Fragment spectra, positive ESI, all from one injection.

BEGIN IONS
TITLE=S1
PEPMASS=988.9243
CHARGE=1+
123.1165 2
166.1538 4
265.2412 2
265.2602 2
575.5068 3
576.5104 2
603.5330 80 C39H71O4+
604.5101 7
604.5358 28
605.5411 6
631.5710 7
632.5903 4
659.5880 6
666.1458 3
687.6095 5
687.6337 6
688.8491 2
689.6390 100
690.4429 4
690.6458 61
691.5993 3
691.6560 24 C45H87O4+
692.6311 3
692.6645 5
715.6848 3
716.6628 4
942.1911 2
988.9297 33 C63H122NO6+ precursor
END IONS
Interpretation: Lipid: TG 60:2 (C63H118O6, [M+NH4]+). tR 679 s. Collision energy 20.

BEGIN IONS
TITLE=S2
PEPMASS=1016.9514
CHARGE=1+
111.1188 2
135.1196 3
265.2509 4
267.2591 2
549.5005 2
603.4763 3
603.5157 17
603.5364 47 C39H71O4+
604.5058 7
604.5352 12
605.5285 4
606.5372 5
620.3000 2
631.5575 12
631.5884 6 C38H79O6+
632.5517 9
689.6553 10
690.6422 4 C44H84NO4+
717.5426 2
717.6747 100 C47H89O4+
718.6716 53 C46H88NO4+
719.6321 10
719.6899 14 C47H91O4+
720.6518 3
720.7289 2
757.5476 2
1000.8998 6
1016.9503 37 C65H126NO6+ precursor
END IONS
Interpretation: Composition C65H126NO6+; not identified further. (p = 0.99). tR 712 s. Collision energy 20.

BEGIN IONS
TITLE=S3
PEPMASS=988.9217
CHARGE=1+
248.2352 2
265.2561 4
603.5323 65 C39H71O4+
604.5355 27
687.6250 3
689.6417 100 C45H85O4+
690.6459 53
691.6457 13
691.6688 6
692.6593 2
988.9221 30 C63H122NO6+ precursor
END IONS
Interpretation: triacylglycerol; TG 60:2; C63H118O6; [M+NH4]+. tR 677 s. Collision energy 20.

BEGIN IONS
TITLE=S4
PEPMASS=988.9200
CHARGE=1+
247.2339 2
265.2500 7
603.5313 69 C39H71O4+
604.5357 31
605.5345 3
605.5658 2
659.5802 2
689.6390 100
690.6454 54
691.6125 3
691.6478 10
988.9195 31 C63H122NO6+ precursor
END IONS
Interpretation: [M+NH4]+ of TG 60:2, C63H118O6 (rule-based lipid annotation). Sum composition; the individual chains are not resolved. tR 675 s. Collision energy 20.

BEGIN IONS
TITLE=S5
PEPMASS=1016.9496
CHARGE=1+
177.1722 4
240.2392 3
265.2459 4
265.2606 4
577.5365 3
592.9948 2
603.5237 43 C38H69NO4+•
604.5387 17
605.5524 9 C39H73O4+
631.5044 3
631.5746 19
632.5731 10
632.6035 4
633.5822 9 C41H77O4+
689.6303 17 C44H83NO4+•
690.6462 11
707.4110 4
717.5406 2
717.6721 100 C47H89O4+
718.6118 4
718.6830 49
719.6843 16
910.2264 2
965.6324 11
990.9058 3
990.9468 6 C63H124NO6+ loss of C2H2
999.9370 2
1016.9564 21 C65H126NO6+ precursor
END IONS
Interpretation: Composition C65H126NO6+; not identified further. Likely class: Glycerolipids. (p = 0.99). tR 709 s. Collision energy 20.

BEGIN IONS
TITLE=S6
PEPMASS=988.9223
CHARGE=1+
109.1018 2
265.2509 3
265.2631 3
266.2513 4
603.5317 61 C39H71O4+
604.5389 25 C39H72O4+•
605.5222 2
605.5453 3
687.6266 4
689.6421 100 C45H85O4+
690.6483 48
691.6476 13
692.6558 4 C44H86NO4+
988.9195 30 C63H122NO6+ precursor
END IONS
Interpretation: Level 3: TG 60:2 | C63H118O6 | [M+NH4]+. Sum composition; the individual chains are not resolved. tR 677 s. Collision energy 20.

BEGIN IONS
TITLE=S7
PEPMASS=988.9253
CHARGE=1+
109.0979 3
109.1074 5
111.1194 5
135.1115 6
137.1308 3
264.2308 9 C17H30NO+
265.2530 5 C18H33O+
275.1641 5 C17H23O3+
425.3931 4
575.4911 6
603.5336 100 C39H71O4+
604.5302 23 C38H70NO4+
604.5555 14
631.5474 6
631.5956 4
687.6310 21 C45H83O4+
688.4305 24
688.6307 7
689.5558 3
689.6431 99 C45H85O4+
690.5632 5
690.6190 19 C44H82O5+•
690.6467 46
691.6562 40 C45H87O4+
691.6788 13
692.6649 13
715.6154 6
736.2231 6
END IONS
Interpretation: Composition C63H122NO6+; not identified further. (p = 1.00). tR 680 s. Collision energy 20.

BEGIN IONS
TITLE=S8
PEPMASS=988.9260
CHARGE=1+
137.1442 2
147.1257 4
263.2341 3
265.2502 8
339.2858 11
575.4907 13 C36H65NO4+•
603.5338 92 C39H71O4+
604.1140 2
604.5399 33
605.5555 4
631.5662 7 C41H75O4+
659.5997 6 C43H79O4+
660.5762 5
687.6194 8
687.6486 6 C42H87O6+
688.6279 10 C44H82NO4+
689.5671 6
689.6471 100 C45H85O4+
690.6462 56
691.6559 32 C45H87O4+
692.6556 11 C44H86NO4+
692.6910 4
715.6714 4
716.6599 2
718.6821 3
971.9107 2
988.9247 46 C63H122NO6+ precursor
END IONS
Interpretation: Level 3: TG 60:2 | C63H118O6 | [M+NH4]+. tR 680 s. Collision energy 20.

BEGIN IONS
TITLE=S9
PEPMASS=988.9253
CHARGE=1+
123.1184 2
163.1484 3
265.2467 4
265.2586 3
575.5034 2
603.5329 80 C39H71O4+
604.3801 3
604.5394 28 C39H72O4+•
605.5541 4 C39H73O4+
687.6148 3
687.6414 2
688.6426 2
689.5815 3
689.6437 100 C45H85O4+
690.5615 3
690.6461 52
691.6470 29
692.6360 4
692.6726 2
715.6553 4
988.9241 30 C63H122NO6+ precursor
END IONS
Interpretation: Composition C63H122NO6+; not identified further. (p = 1.00). tR 679 s. Collision energy 20.

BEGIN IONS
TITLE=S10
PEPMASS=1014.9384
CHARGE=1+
121.0925 36
123.1182 4
245.2364 5
263.2405 6
311.2557 3
319.2566 3
339.2954 3
601.4540 4
601.5198 58 C39H69O4+
602.4783 3
602.5277 30 C39H70O4+•
603.5312 5
630.5615 5
687.6247 3
688.5860 9 C43H78NO5+
715.6514 100 C46H85NO4+•
716.6577 38
717.6760 67 C47H89O4+
717.8511 9
718.6729 38 C46H88NO4+
719.6633 5
979.8938 3
988.9297 3
989.8871 3
997.8983 3
997.9460 4
998.9261 4
1002.9349 3
END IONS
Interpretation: Composition C65H124NO6+; not identified further. Likely class: Glycerolipids. (p = 0.98). tR 684 s. Collision energy 20.

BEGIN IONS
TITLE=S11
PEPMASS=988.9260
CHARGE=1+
263.2374 3
265.2503 2
575.4899 2
603.4296 4
603.5368 51 C39H71O4+
603.5783 2
604.5021 11
604.5406 30 C39H72O4+•
631.5475 5
659.5848 4
687.6266 11 C45H83O4+
688.6425 2
689.6403 100 C45H85O4+
690.5530 2
690.5977 6
690.6549 34
691.6593 34 C45H87O4+
692.6487 2
698.6318 3
715.6467 3
716.6661 3
955.8829 7
988.9251 31 C63H122NO6+ precursor
END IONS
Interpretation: Level 3: TG 60:2 | C63H118O6 | [M+NH4]+. tR 680 s. Collision energy 20.

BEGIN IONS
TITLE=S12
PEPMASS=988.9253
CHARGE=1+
264.2461 3
265.2554 7
339.2710 9
425.3955 3
575.4973 9
575.5266 4
576.7772 3
603.5326 100 C39H71O4+
604.5129 9
604.5443 33 C39H72O4+•
605.5421 5
605.9990 5
606.5281 3
632.5861 3
659.5820 4
660.6031 4
687.6288 22 C45H83O4+
688.6389 4
689.5022 8
689.6213 38
689.6501 66
689.8143 5
690.6219 10
690.6501 42
691.6577 50 C45H87O4+
692.6569 15 C44H86NO4+
692.7009 3
715.6682 5
END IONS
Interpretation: [M+NH4]+ of TG 60:2, C63H118O6 (rule-based lipid annotation). tR 680 s. Collision energy 20.

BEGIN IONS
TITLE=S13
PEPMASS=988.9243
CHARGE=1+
121.1002 3
150.1360 3
151.1404 2
265.2406 5
265.2619 2
339.2869 3
575.4964 5
603.5364 77 C39H71O4+
604.4871 14
604.5382 31
605.5524 3
631.5692 6 C41H75O4+
651.2991 3
659.5869 2
660.5991 3
661.6099 2
687.6190 10 C44H81NO4+•
688.6351 2
689.6426 100 C45H85O4+
690.6420 31 C44H84NO4+
690.6668 25
691.6354 7
691.6713 12
692.6664 5
973.8693 2
988.9229 43 C63H122NO6+ precursor
END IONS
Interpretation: Composition C63H122NO6+; not identified further. Likely class: Glycerolipids. (p = 1.00). tR 679 s. Collision energy 20.

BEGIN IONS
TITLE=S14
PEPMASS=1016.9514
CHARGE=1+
265.2538 6 C18H33O+
473.1719 3
603.4100 5
603.4592 6
603.5333 100 C39H71O4+
604.4529 4
604.4892 14
604.5239 23
604.5554 16
605.5337 6
631.5646 21 C41H75O4+
631.6889 4
632.5682 10
633.5760 6
659.5849 5
689.5989 5
689.6464 13 C45H85O4+
690.6479 13
715.6606 5 C47H87O4+
717.5373 6
717.6433 78 C46H85O5+
717.6838 93
718.6846 64
718.7421 7 C48H96NO2+
718.9039 3
719.6862 24
743.6664 9
1016.9507 73 C65H126NO6+ precursor
END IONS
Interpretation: C65H126NO6+; most likely C65H122O6 as [M+NH4]+. No structure assigned. Likely class: Glycerolipids. (p = 0.90). tR 712 s. Collision energy 20.

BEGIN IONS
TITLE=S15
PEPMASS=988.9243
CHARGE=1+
121.1017 2
265.2525 2
603.5300 66
604.5356 32
605.5428 6
687.6091 4
687.6548 2
688.6232 3
689.6418 100 C45H85O4+
690.6451 48
690.6760 10 C45H88NO3+
691.6503 17
692.6706 7
988.9174 37 C63H122NO6+ precursor
END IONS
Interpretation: Level 3: TG 60:2 | C63H118O6 | [M+NH4]+. Sum composition; the individual chains are not resolved. tR 678 s. Collision energy 20.

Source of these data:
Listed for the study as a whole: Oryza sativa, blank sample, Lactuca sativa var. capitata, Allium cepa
Acquired on: Waters Xevo G2 Q-Tof
Run details: organism: Brassica napus; cultivar: Kizakino natane; tissue: seed
Study: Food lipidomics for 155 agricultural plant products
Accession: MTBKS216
